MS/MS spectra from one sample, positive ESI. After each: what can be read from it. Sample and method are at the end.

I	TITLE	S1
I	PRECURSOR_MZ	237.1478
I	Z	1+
    177.128 100 (C12H17O+ (loss of C2H4O2))
    93.070 29 (C7H9+)
    95.049 27 (C6H7O+)
    159.117 25 (C12H15+ (loss of C2H6O3))
    119.086 20 (C9H11+)
    107.086 19 (C8H11+)
    135.117 18 (C10H15+)
    135.081 17 (C9H11O+)
    131.086 17 (C10H11+)
    91.054 15 (C7H7+)
    105.070 15 (C8H9+)
    117.070 14 (C9H9+)
    121.065 14 (C8H9O+)
    95.086 12 (C7H11+)
//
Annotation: C14H21O3+; most likely C14H20O3 as [M+H]+. No structure assigned. RT 4.9 min.

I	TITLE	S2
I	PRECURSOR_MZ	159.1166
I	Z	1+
    159.117 100 (C12H15+ precursor)
    131.086 46 (C10H11+ (loss of C2H4))
    117.070 21 (C9H9+ (loss of C3H6))
    144.094 10 (C11H12+•)
    105.070 8 (C8H9+ (loss of C4H6))
    55.935 7
    128.951 6
    117.960 6
    71.086 5 (C5H11+ (loss of C7H4))
    57.070 5 (C4H9+)
    91.054 4 (C7H7+ (loss of C5H8))
    129.070 4 (C10H9+ (loss of C2H6))
    134.997 4
    130.078 4
//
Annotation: Ion formula C12H15+; adduct and structure open. RT 4.9 min.
Possible structures for C12H16O [M+H-H2O]+ (probability): 4,6-dimethyl-1,2,3,4-tetrahydronaphthalen-1-ol, Cc1ccc2c(c1)C(C)CCC2O 9%; 1,6-dimethyl-3,4-dihydro-2H-naphthalen-1-ol, Cc1ccc2c(c1)CCCC2(C)O 9%; 4,5-dimethyl-1,2,3,4-tetrahydronaphthalen-1-ol, Cc1cccc2c1C(C)CCC2O 5%; 2,2,5-trimethyl-1,3-dihydroinden-1-ol, Cc1ccc2c(c1)CC(C)(C)C2O 3%; something else 74%

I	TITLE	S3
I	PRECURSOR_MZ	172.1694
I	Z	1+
    172.170 100 (C10H22NO+ precursor)
    60.045 42 (C2H6NO+)
    57.070 13 (C4H9+)
    71.086 9 (C5H11+)
    148.978 3
    148.969 3
    149.940 3
    121.958 2
    130.967 2
    130.958 1
    130.159 1
//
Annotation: C10H22NO+; most likely C10H21NO as [M+H]+. No structure assigned. RT 4.9 min.
Possible structures for C10H21NO [M+H]+ (probability): N-octylacetamide, CCCCCCCCNC(C)=O 19%; something else 81%

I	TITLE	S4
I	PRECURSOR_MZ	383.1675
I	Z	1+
    121.101 100 (C9H13+)
    383.167 96 (C17H28NaO8+ precursor)
    323.147 76 (C15H24NaO6+ (loss of C2H4O2))
    93.070 63 (C7H9+)
    79.055 48 (C6H7+)
    263.126 16 (C13H20NaO4+)
    83.011 7 (C2H4NaO2+)
    323.182 6
    122.105 6
    324.151 5
    55.055 4
    139.112 4
    322.171 4
    91.054 3
//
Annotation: C17H28NaO8+; most likely C17H28O8 as [M+Na]+. No structure assigned. Likely class: Carboxylic acids and derivatives. RT 4.9 min.
Possible structures for C17H28O8 [M+Na]+ (probability): 4,6,8-triacetyloxynonan-2-yl acetate, CC(=O)OC(C)CC(CC(CC(C)OC(C)=O)OC(C)=O)OC(C)=O 6%; [(2R,3R,4R,5S)-3,4,5-triacetyloxynonan-2-yl] acetate, CCCCC(OC(C)=O)C(OC(C)=O)C(OC(C)=O)C(C)OC(C)=O 4%; something else 90%

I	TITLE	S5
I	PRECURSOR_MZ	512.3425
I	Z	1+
    169.123 100 (C10H17O2+)
    89.060 30 (C4H9O2+)
    133.086 18
    225.185 12 (C14H25O2+)
    171.138 11 (C10H19O2+)
    81.070 10 (C6H9+)
    213.148 9 (C12H21O3+)
    79.055 8 (C6H7+)
    73.029 7 (C3H5O2+)
    99.044 6 (C5H7O2+)
    87.044 6 (C4H7O2+)
    131.085 5 (C10H11+)
    67.055 5 (C5H7+)
    105.070 4 (C8H9+)
//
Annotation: C24H50NO10+; most likely C24H46O10 as [M+NH4]+. No structure assigned. RT 4.9 min.

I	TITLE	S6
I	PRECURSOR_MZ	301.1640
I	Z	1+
    121.101 100 (C9H13+)
    93.070 87 (C7H9+)
    79.055 74 (C6H7+)
    55.055 11 (C4H7+)
    122.105 6
    81.070 5 (C6H9+)
    139.112 5 (C9H15O+)
    94.073 3
    91.054 3
//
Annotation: C15H25O6+; most likely C15H24O6 as [M+H]+. No structure assigned. RT 4.9 min.

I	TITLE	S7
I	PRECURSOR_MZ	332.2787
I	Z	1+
    332.280 100 (C18H38NO4+ precursor)
    118.086 65 (C5H12NO2+)
    164.092 30 (C6H14NO4+)
    73.029 11 (C3H5O2+)
    146.081 10 (C6H12NO3+)
    57.070 10 (C4H9+)
    89.060 10
    107.086 4 (C8H11+)
    67.055 3 (C5H7+)
    167.107 3 (C10H15O2+)
    81.070 3
    288.252 3
    191.190 3
    220.885 2
//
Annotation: Ion formula C18H38NO4+; adduct and structure open. RT 4.9 min.

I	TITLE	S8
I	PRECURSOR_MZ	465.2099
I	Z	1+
    465.211 100 (C22H34NaO9+ precursor)
    405.189 58 (C20H30NaO7+ (loss of C2H4O2))
    345.167 31 (C18H26NaO5+)
    89.060 27 (C4H9O2+)
    147.117 18 (C11H15+)
    81.070 17 (C6H9+)
    145.101 16 (C11H13+)
    119.086 13 (C9H11+)
    105.070 12 (C8H9+)
    161.133 11 (C12H17+)
    91.054 11 (C7H7+)
    285.146 11 (C16H22NaO3+)
    79.054 11 (C6H7+)
    67.055 10 (C5H7+)
//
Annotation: C22H34NaO9+; most likely C22H34O9 as [M+Na]+. No structure assigned. RT 4.9 min.

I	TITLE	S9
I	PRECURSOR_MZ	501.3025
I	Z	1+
    501.305 100 (C24H46NaO9+ precursor)
    89.060 20 (C4H9O2+)
    133.086 10
    201.127 8 (C14H17O+)
    183.117 8 (C14H15+)
    87.044 7 (C4H7O2+)
    131.086 7 (C10H11+)
    79.055 6 (C6H7+)
    73.029 6 (C3H5O2+)
    83.049 5 (C5H7O+)
    81.070 5 (C6H9+)
    155.086 5 (C12H11+)
    143.086 5 (C11H11+)
    105.070 5 (C8H9+)
//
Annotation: C24H46NaO9+; most likely C24H46O9 as [M+Na]+. No structure assigned. Another ion of the same compound would help confirm this. RT 5.0 min.

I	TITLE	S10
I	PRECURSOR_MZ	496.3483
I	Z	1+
    241.180 100 (C14H25O3+)
    89.060 30 (C4H9O2+)
    133.086 17
    95.086 15 (C7H11+)
    81.070 13 (C6H9+)
    73.029 10 (C3H5O2+)
    171.138 9 (C10H19O2+)
    87.044 9 (C4H7O2+)
    242.184 7
    79.054 7 (C6H7+)
    81.034 6 (C5H5O+)
    67.055 6 (C5H7+)
    131.086 6 (C10H11+)
    69.070 4
//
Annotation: C24H50NO9+; most likely C24H46O9 as [M+NH4]+. No structure assigned. RT 5.0 min.

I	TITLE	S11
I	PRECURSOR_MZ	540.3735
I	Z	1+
    241.180 100 (C14H25O3+)
    89.060 32 (C4H9O2+)
    133.086 17
    95.086 11 (C7H11+)
    81.070 10 (C6H9+)
    73.029 10 (C3H5O2+)
    87.044 9 (C4H7O2+)
    79.055 8 (C6H7+)
    67.055 8 (C5H7+)
    83.049 6 (C5H7O+)
    93.070 6 (C7H9+)
    242.184 6
    119.086 6 (C9H11+)
    81.034 6 (C5H5O+)
//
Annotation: C26H54NO10+; most likely C26H50O10 as [M+NH4]+. No structure assigned. RT 5.0 min.

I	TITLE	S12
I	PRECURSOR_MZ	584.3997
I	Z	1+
    241.180 100 (C14H25O3+)
    89.060 22 (C4H9O2+)
    133.086 11
    95.086 9 (C7H11+)
    81.070 9 (C6H9+)
    242.183 7
    81.034 6 (C5H5O+)
    79.054 6 (C6H7+)
    91.054 5 (C7H7+)
    95.049 5 (C6H7O+)
    83.049 4 (C5H7O+)
    87.044 4 (C4H7O2+)
    105.070 4 (C8H9+)
    93.070 4
//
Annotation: C28H58NO11+; most likely C28H54O11 as [M+NH4]+. No structure assigned. RT 5.0 min.

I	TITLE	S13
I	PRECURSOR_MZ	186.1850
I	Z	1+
    186.186 100 (C11H24NO+ precursor)
    144.139 95 (C8H18NO+ (loss of C3H6))
    88.076 12 (C4H10NO+ (loss of C7H14))
    102.092 4 (C5H12NO+ (loss of C6H12))
    57.070 4
    145.142 3
    74.060 3
//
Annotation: C11H24NO+; most likely C11H23NO as [M+H]+. No structure assigned. Likely class: Fatty Acyls. RT 5.1 min.
Possible structures for C11H23NO [M+H]+ (probability): N-propyloctanamide, CCCCCCCC(=O)NCCC 23%; N-propan-2-yloctanamide, CCCCCCCC(=O)NC(C)C 10%; something else 67%

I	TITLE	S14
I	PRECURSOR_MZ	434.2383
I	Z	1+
    159.117 100 (C12H15+)
    177.128 75 (C12H17O+)
    241.180 52 (C14H25O3+)
    89.060 22 (C4H9O2+)
    133.101 21
    237.149 21 (C14H21O3+)
    135.117 19 (C10H15+)
    107.086 18 (C8H11+)
    93.070 17 (C7H9+)
    131.086 17 (C10H11+)
    105.070 16 (C8H9+)
    81.070 15 (C6H9+)
    297.170 15 (C16H25O5+)
    79.055 15 (C6H7+)
//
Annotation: C20H36NO9+; most likely C20H32O9 as [M+NH4]+. No structure assigned. RT 5.1 min.

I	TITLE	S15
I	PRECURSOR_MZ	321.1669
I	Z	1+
    321.168 100 (C16H26NaO5+ precursor)
    261.146 65 (C14H22NaO3+ (loss of C2H4O2))
    201.126 10 (C12H18NaO+)
    135.117 10 (C10H15+)
    95.086 9 (C7H11+)
    171.138 8 (C10H19O2+)
    161.133 7 (C12H17+)
    179.143 6 (C12H19O+)
    121.101 6 (C9H13+)
    93.070 6 (C7H9+)
    81.070 5 (C6H9+)
    105.070 4 (C8H9+)
    57.070 4 (C4H9+)
    107.086 4 (C8H11+)
//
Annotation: C16H26NaO5+; most likely C16H26O5 as [M+Na]+. No structure assigned. RT 5.1 min.

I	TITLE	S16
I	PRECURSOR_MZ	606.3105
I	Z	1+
    229.159 100 (C16H21O+)
    171.117 100 (C13H15+)
    89.060 69 (C4H9O2+)
    81.034 60 (C5H5O+)
    211.148 53 (C16H19+)
    79.054 48 (C6H7+)
    83.050 47 (C5H7O+)
    131.086 47 (C10H11+)
    91.054 45 (C7H7+)
    105.070 45 (C8H9+)
    117.070 43 (C9H9+)
    95.049 42 (C6H7O+)
    93.070 39 (C7H9+)
    133.086 36
//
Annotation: C28H48NO13+; most likely C28H44O13 as [M+NH4]+. No structure assigned. RT 5.1 min.

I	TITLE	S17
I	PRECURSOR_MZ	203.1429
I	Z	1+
    145.101 100 (C11H13+ (loss of C3H6O))
    117.070 40 (C9H9+ (loss of C5H10O))
    203.143 32 (C14H19O+ precursor)
    119.086 20 (C9H11+ (loss of C5H8O))
    105.070 19 (C8H9+ (loss of C6H10O))
    143.086 17 (C11H11+ (loss of C3H8O))
    91.054 16 (C7H7+)
    185.133 11 (C14H17+ (loss of H2O))
    161.133 10 (C12H17+ (loss of C2H2O))
    133.101 9
    129.070 8 (C10H9+ (loss of C4H10O))
    131.086 8 (C10H11+ (loss of C4H8O))
    157.101 8 (C12H13+ (loss of C2H6O))
    71.050 7 (C4H7O+)
//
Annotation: Ion formula C14H19O+; adduct and structure open. RT 5.1 min.

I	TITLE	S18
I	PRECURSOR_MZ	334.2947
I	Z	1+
    334.296 100 (C18H40NO4+ precursor)
    242.248 32 (C15H32NO+ (loss of C3H8O3))
    286.274 11 (C17H36NO2+ (loss of CH4O2))
    88.076 8 (C4H10NO+)
    166.108 5 (C6H16NO4+)
    86.060 5 (C4H8NO+)
    58.066 4 (C3H8N+)
    132.102 3 (C6H14NO2+)
    74.060 3 (C3H8NO+)
    104.071 3 (C4H10NO2+)
    243.252 2
    162.113 2 (C7H16NO3+)
    56.050 2 (C3H6N+)
    316.285 2 (C18H38NO3+ (loss of H2O))
//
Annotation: Ion formula C18H40NO4+; adduct and structure open. RT 5.1 min.

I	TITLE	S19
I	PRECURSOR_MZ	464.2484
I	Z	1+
    147.117 100 (C11H15+)
    105.070 25 (C8H9+)
    119.086 24 (C9H11+)
    91.054 20 (C7H7+)
    148.120 6
    81.070 5 (C6H9+)
    67.055 4 (C5H7+)
    69.070 4
    93.070 4
    79.054 3
    337.095 3
//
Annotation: C21H38NO10+; most likely C21H34O10 as [M+NH4]+. No structure assigned. Likely class: Carboxylic acids and derivatives. RT 5.2 min.

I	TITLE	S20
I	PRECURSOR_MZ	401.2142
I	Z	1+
    401.215 100 (C18H34NaO8+ precursor)
    275.110 32 (C10H20NaO7+)
    343.210 6 (C16H32NaO6+ (loss of C2H2O2))
    231.084 3 (C8H16NaO6+)
    276.114 2
    217.105 1
//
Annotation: C18H34NaO8+; most likely C18H34O8 as [M+Na]+. No structure assigned. Likely class: Carboxylic acids and derivatives. RT 5.2 min.
Possible structures for C18H34O8 [M+Na]+ (probability): CCCCCCCC(=O)OCCOCCOCCOCCOCC(=O)O 48%; CCCCC(CC)C(=O)OCCOCCOCCOCCOCC(=O)O 25%; something else 27%

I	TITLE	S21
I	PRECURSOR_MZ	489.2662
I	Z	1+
    489.268 100 (C22H42NaO10+ precursor)
    431.262 16
    363.163 13
    319.137 4 (C12H24NaO8+)
    305.157 2 (C12H26NaO7+)
    432.266 1
    345.152 1 (C14H26NaO8+)
    364.167 1
    261.130 1
//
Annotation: C22H42NaO10+; most likely C22H42O10 as [M+Na]+. No structure assigned. RT 5.3 min.
Possible structures for C22H42O10 [M+Na]+ (probability): CCCCCCCC(=O)OCCOCCOCCOCCOCCOCCOCC(=O)O 43%; CCCCC(CC)C(=O)OCCOCCOCCOCCOCCOCCOCC(=O)O 28%; something else 29%

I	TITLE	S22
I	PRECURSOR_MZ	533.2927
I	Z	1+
    533.294 100 (C24H46NaO11+ precursor)
    475.289 15
    407.190 6
    363.164 2
    275.110 2 (C10H20NaO7+)
    349.186 1
    476.294 1
    231.085 1 (C8H16NaO6+)
    389.180 1 (C16H30NaO9+)
    331.174 1
    89.060 1
//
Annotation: C24H46NaO11+; most likely C24H46O11 as [M+Na]+. No structure assigned. RT 5.3 min.
Possible structures for C24H46O11 [M+Na]+ (probability): CCCCCCCC(=O)OCCOCCOCCOCCOCCOCCOCCOCC(=O)O 42%; CCCCC(CC)C(=O)OCCOCCOCCOCCOCCOCCOCCOCC(=O)O 28%; something else 30%

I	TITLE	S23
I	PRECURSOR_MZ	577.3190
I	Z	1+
    577.321 100 (C26H50NaO12+ precursor)
    519.315 13
    451.214 3 (C18H36NaO11+)
    407.191 2
    275.111 2 (C10H20NaO7+)
    520.317 2
    319.135 1 (C12H24NaO8+)
    89.060 1 (C4H9O2+)
    231.085 1 (C8H16NaO6+)
    433.206 1 (C18H34NaO10+)
    393.209 1 (C16H34NaO9+)
    375.199 1
    171.139 1 (C10H19O2+)
//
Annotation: C26H50NaO12+; most likely C26H50O12 as [M+Na]+. No structure assigned. RT 5.3 min.
Possible structures for C26H50O12 [M+Na]+ (probability): CCCCCCCC(=O)OCCOCCOCCOCCOCCOCCOCCOCCOCC(=O)O 34%; CCCCC(CC)C(=O)OCCOCCOCCOCCOCCOCCOCCOCCOCC(=O)O 28%; something else 38%

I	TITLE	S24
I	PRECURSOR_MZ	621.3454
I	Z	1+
    621.347 100 (C28H54NaO13+ precursor)
    563.342 11
    275.110 4 (C10H20NaO7+)
    89.060 3 (C4H9O2+)
    319.138 2
    451.215 2 (C18H36NaO11+)
    495.242 2
    261.131 2 (C10H22NaO6+)
    83.049 2 (C5H7O+)
    477.229 1 (C20H38NaO11+)
    363.163 1
    81.034 1 (C5H5O+)
    79.054 1 (C6H7+)
    133.086 1
//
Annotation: C28H54NaO13+; most likely C28H54O13 as [M+Na]+. No structure assigned. RT 5.3 min.
Possible structures for C28H54O13 [M+Na]+ (probability): CCCCCCCC(=O)OCCOCCOCCOCCOCCOCCOCCOCCOCCOCC(=O)O 28%; CCCCC(CC)C(=O)OCCOCCOCCOCCOCCOCCOCCOCCOCCOCC(=O)O 18%; something else 54%

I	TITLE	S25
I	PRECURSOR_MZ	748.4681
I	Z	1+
    171.138 100 (C10H19O2+)
    103.039 15 (C4H7O3+)
    89.060 12 (C4H9O2+)
    133.086 7
    87.044 5 (C4H7O2+)
    172.141 4
    57.070 3
//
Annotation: C34H70NO16+; most likely C34H66O16 as [M+NH4]+. No structure assigned. Likely class: Carboxylic acids and derivatives. RT 5.4 min.
Possible structures for C34H66O16 [M+NH4]+ (probability): CCCCCCCC(=O)OCCOCCOCCOCCOCCOCCOCCOCCOCCOCCOCCOCCOCC(=O)O 46%; something else 54%

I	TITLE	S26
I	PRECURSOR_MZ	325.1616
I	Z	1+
    325.162 100 (C15H26NaO6+ precursor)
    123.117 100 (C9H15+)
    81.070 61 (C6H9+)
    265.141 46 (C13H22NaO4+ (loss of C2H4O2))
    67.055 11 (C5H7+)
    147.117 10 (C11H15+)
    119.086 7 (C9H11+)
    95.086 7 (C7H11+)
    83.011 6 (C2H4NaO2+)
    105.070 6 (C8H9+)
    121.101 5 (C9H13+)
    145.101 5 (C11H13+)
    93.070 5 (C7H9+)
    124.120 5
//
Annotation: C15H26NaO6+; most likely C15H26O6 as [M+Na]+. No structure assigned. RT 5.4 min.
Possible structures for C15H26O6 [M+Na]+ (probability): (3,6-diacetyloxy-2,4-dimethylheptyl) acetate, CC(=O)OCC(C)C(OC(C)=O)C(C)CC(C)OC(C)=O 5%; [(3R,4S,6R)-4,6-diacetyloxy-7-methyloctan-3-yl] acetate, CCC(OC(C)=O)C(CC(OC(C)=O)C(C)C)OC(C)=O 4%; CCCCCC(OC(C)=O)C(CCOC(C)=O)OC(C)=O (in silico) 3%; something else 88%

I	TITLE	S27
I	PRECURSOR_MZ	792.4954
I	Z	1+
    171.138 100 (C10H19O2+)
    89.060 14 (C4H9O2+)
    103.039 14 (C4H7O3+)
    133.086 8
    87.044 6 (C4H7O2+)
    172.142 4
    57.070 4
//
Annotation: C36H74NO17+; most likely C36H70O17 as [M+NH4]+. No structure assigned. Likely class: Carboxylic acids and derivatives. RT 5.4 min.

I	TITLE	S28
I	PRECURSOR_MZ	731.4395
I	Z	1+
    171.138 100 (C10H19O2+)
    89.060 14 (C4H9O2+)
    103.039 12 (C4H7O3+)
    81.034 9 (C5H5O+)
    133.086 7
    87.044 6 (C4H7O2+)
    79.054 6 (C6H7+)
    83.049 6 (C5H7O+)
    57.070 6 (C4H9+)
    131.086 4 (C10H11+)
    105.070 4 (C8H9+)
    91.054 4 (C7H7+)
    93.070 4
    172.142 4
//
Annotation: Ion formula C34H67O16+; adduct and structure open. Likely class: Carboxylic acids and derivatives. RT 5.4 min.

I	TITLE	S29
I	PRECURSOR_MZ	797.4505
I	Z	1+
    81.034 100 (C5H5O+)
    89.060 62 (C4H9O2+)
    79.055 57 (C6H7+)
    797.452 50 (C36H70NaO17+ precursor)
    83.049 50 (C5H7O+)
    95.049 45 (C6H7O+)
    105.070 43 (C8H9+)
    91.054 38 (C7H7+)
    87.044 37 (C4H7O2+)
    131.086 34 (C10H11+)
    93.070 33 (C7H9+)
    81.070 32 (C6H9+)
    133.086 32
    107.049 27 (C7H7O+)
//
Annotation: C36H70NaO17+; most likely C36H70O17 as [M+Na]+. No structure assigned. Likely class: Carboxylic acids and derivatives. Another ion of the same compound would help confirm this. RT 5.4 min.

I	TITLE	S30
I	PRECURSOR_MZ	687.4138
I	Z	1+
    171.138 100 (C10H19O2+)
    89.060 23 (C4H9O2+)
    81.034 20 (C5H5O+)
    79.055 15 (C6H7+)
    103.039 13 (C4H7O3+)
    133.086 13
    83.049 11 (C5H7O+)
    87.044 11 (C4H7O2+)
    81.070 9 (C6H9+)
    95.049 9 (C6H7O+)
    105.070 8 (C8H9+)
    91.054 8 (C7H7+)
    67.055 8 (C5H7+)
    131.086 8 (C10H11+)
//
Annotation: C32H63O15+; most likely C32H62O15 as [M+H]+. No structure assigned. Likely class: Carboxylic acids and derivatives. RT 5.4 min.
Possible structures for C32H62O15 [M+H]+ (probability): CCCCC(CC)C(=O)OCCOCCOCCOCCOCCOCCOCCOCCOCCOCCOCCOCC(=O)O 18%; CCCCCCCC(=O)OCCOCCOCCOCCOCCOCCOCCOCCOCCOCCOCCOCC(=O)O 9%; something else 73%

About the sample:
Mass spectrometer: Q Exactive
This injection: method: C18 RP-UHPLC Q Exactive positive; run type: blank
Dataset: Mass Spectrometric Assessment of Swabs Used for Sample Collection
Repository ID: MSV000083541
